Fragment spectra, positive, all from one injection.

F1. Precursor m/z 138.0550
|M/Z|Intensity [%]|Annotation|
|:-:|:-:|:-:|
|53.030|15||
|56.013|22|C2H2NO+ loss of C5H6O|
|56.033|17||
|57.918|16||
|57.931|18||
|69.034|25|C4H5O+ loss of C3H3NO|
|96.045|100|C5H6NO+ loss of C2H2O|
|138.055|47|precursor|
Composition C7H8NO2+; not identified further. May be an in-source fragment. tR 2.9 min. CE 35.

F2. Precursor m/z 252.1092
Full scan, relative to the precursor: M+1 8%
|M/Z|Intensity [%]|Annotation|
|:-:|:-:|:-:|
|57.034|3||
|59.050|13|C3H7O+ loss of C7H7N5O2|
|60.053|2||
|86.063|2||
|101.060|15|C5H9O2+ loss of C5H5N5O|
|119.111|2||
|136.062|100|C5H6N5+ loss of C5H8O3|
|142.968|2||
|149.979|2||
|149.997|2||
|150.007|2||
Ion C10H14N5O3+, likely [M+H]+ of C10H13N5O3; structure open. tR 2.3 min. CE 35.
Chance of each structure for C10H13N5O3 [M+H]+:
Deoxyadenosine, Nc1ncnc2c1ncn2C1CC(O)C(CO)O1, p=0.24
cordycepin, Nc1ncnc2c1ncn2C1OC(CO)CC1O, p=0.08
5'-deoxyadenosine, CC1OC(n2cnc3c(N)ncnc32)C(O)C1O, p=0.04
none of these, p=0.64

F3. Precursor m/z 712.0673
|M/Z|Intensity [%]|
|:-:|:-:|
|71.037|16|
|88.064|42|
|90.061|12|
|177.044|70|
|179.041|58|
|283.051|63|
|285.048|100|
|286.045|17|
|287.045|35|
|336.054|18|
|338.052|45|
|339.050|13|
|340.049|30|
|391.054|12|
Unknown. tR 2.1 min. CE 35.

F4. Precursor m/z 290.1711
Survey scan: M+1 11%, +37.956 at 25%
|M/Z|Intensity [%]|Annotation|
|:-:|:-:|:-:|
|60.045|14|C2H6NO+|
|72.081|88|C4H10N+|
|74.060|84|C3H8NO+|
|86.097|100|C5H12N+|
|101.071|11|C4H9N2O+ loss of C8H15NO4|
|112.896|12||
|128.107|18|C7H14NO+ loss of C5H10N2O4|
|173.129|89|C8H17N2O2+ loss of C4H7NO3|
|177.087|15|C6H13N2O4+ loss of C6H11NO|
|187.145|59|C9H19N2O2+ loss of C3H5NO3|
|191.103|33|C7H15N2O4+ loss of C5H9NO|
|201.124|27|C9H17N2O3+ loss of C3H7NO2|
|214.257|10||
|215.140|17|C10H19N2O3+ loss of C2H5NO2|
Ion C12H24N3O5+, likely [M+H]+ of C12H23N3O5; structure open. tR 3.1 min. CE 35.

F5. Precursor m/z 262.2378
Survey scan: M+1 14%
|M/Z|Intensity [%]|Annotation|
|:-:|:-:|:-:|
|57.070|11|C4H9+|
|59.050|4|C3H7O+|
|60.053|2||
|70.066|19|C4H8N+ loss of C10H24O3|
|71.086|6|C5H11+ loss of C9H21NO3|
|88.076|26|C4H10NO+ loss of C10H22O2|
|102.092|13|C5H12NO+ loss of C9H20O2|
|112.896|13||
|114.893|8||
|171.879|2||
|190.979|2||
|200.202|53|C12H26NO+ loss of C2H6O2|
|244.228|3|C14H30NO2+ loss of H2O|
|262.239|100|precursor|
Composition C14H32NO3+; not identified further. tR 2.2 min. CE 35.

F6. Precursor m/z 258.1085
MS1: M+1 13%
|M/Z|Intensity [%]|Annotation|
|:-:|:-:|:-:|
|64.960|4||
|81.070|11|C6H9+ loss of C4H7N3O5|
|108.056|13|C5H6N3+ loss of C5H10O5|
|123.118|12|C9H15+ loss of CHN3O5|
|125.846|5||
|126.067|100|C5H8N3O+ loss of C5H8O4|
Ion C10H16N3O5+, likely [M+H]+ of C10H15N3O5; structure open. tR 2.4 min. CE 35.
Chance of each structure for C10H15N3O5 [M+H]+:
CC(=O)c1ncn(C2OC(CO)C(O)C2O)c1N (in silico), p=0.15
none of these, p=0.85

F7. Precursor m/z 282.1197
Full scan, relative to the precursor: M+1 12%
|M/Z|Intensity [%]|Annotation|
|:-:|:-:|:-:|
|60.059|2||
|131.066|3||
|133.051|5|C6H5N4+ loss of C5H11NO4|
|150.078|100|C6H8N5+ loss of C5H8O4|
|231.039|3||
|282.120|11|precursor|
Composition C11H16N5O4+; not identified further. Likely class: Purine nucleosides. tR 2.4 min. CE 35.

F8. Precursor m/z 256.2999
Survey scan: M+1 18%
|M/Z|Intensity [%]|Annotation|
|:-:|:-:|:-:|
|57.070|5|C4H9+ loss of C13H29N|
|60.081|20|C3H10N+ loss of C14H28|
|103.098|1||
|160.210|1||
|183.776|1||
|256.301|100|precursor|
Composition C17H38N+; not identified further. Likely class: Organonitrogen compounds. tR 2.8 min. CE 35.

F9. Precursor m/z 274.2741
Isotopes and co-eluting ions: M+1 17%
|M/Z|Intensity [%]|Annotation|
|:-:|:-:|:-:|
|57.070|11|C4H9+|
|58.065|6|C3H8N+|
|59.049|4|C3H7O+|
|69.025|2||
|71.086|7|C5H11+|
|86.097|12|C5H12N+ loss of C11H24O2|
|135.084|2||
|157.134|4||
|171.973|2||
|177.227|2||
|185.128|2||
|212.238|74|C14H30N+ loss of C2H6O2|
|250.825|2||
|274.275|100|precursor|
Ion C16H36NO2+, likely [M+H]+ of C16H35NO2; structure open. tR 3.1 min. CE 35.
Chance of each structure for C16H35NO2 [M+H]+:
2-[2-(dodecylamino)ethoxy]ethanol, CCCCCCCCCCCCNCCOCCO, p=0.08
Lauryldiethanolamine, CCCCCCCCCCCCN(CCO)CCO, p=0.05
none of these, p=0.87

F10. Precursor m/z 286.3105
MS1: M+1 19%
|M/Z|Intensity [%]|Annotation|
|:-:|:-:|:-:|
|57.070|10|C4H9+|
|62.060|5|C2H8NO+|
|171.853|5||
|205.141|5||
|286.311|100|precursor|
Composition C18H40NO+; not identified further. tR 2.9 min. CE 35.
Chance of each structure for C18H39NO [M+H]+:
2-hexadecoxyethanamine, CCCCCCCCCCCCCCCCOCCN, p=0.47
none of these, p=0.53

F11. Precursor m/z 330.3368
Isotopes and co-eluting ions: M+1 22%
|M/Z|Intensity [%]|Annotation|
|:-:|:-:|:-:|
|58.065|5|C3H8N+|
|68.011|3||
|70.065|5|C4H8N+|
|88.076|5|C4H10NO+|
|106.087|3|C4H12NO2+|
|139.074|3||
|156.051|3||
|157.072|4||
|181.073|4||
|199.083|6||
|268.301|24|C18H38N+ loss of C2H6O2|
|308.822|3||
|312.328|3|C20H42NO+ loss of H2O|
|330.338|100|precursor|
Composition C20H44NO2+; not identified further. tR 2.6 min. CE 35.

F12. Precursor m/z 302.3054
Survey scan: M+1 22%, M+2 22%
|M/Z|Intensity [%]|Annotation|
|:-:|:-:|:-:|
|57.070|8|C4H9+|
|58.065|7|C3H8N+|
|69.070|2||
|71.086|4|C5H11+|
|85.101|3||
|87.116|1||
|94.930|2||
|112.896|4||
|206.934|2||
|220.254|2||
|240.269|68|C16H34N+ loss of C2H6O2|
|302.306|100|precursor|
Ion C18H40NO2+, likely [M+H]+ of C18H39NO2; structure open. tR 2.8 min. CE 35.
Chance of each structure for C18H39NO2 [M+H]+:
2-[2-(tetradecylamino)ethoxy]ethanol, CCCCCCCCCCCCCCNCCOCCO, p=0.43
none of these, p=0.57

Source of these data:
Sample origin: Vibrio cholerae
Acquired on: Thermo Fusion Orbitrap
Run details: strain: N16961 background; method: hilic pos; material: bacterial cells
Dataset: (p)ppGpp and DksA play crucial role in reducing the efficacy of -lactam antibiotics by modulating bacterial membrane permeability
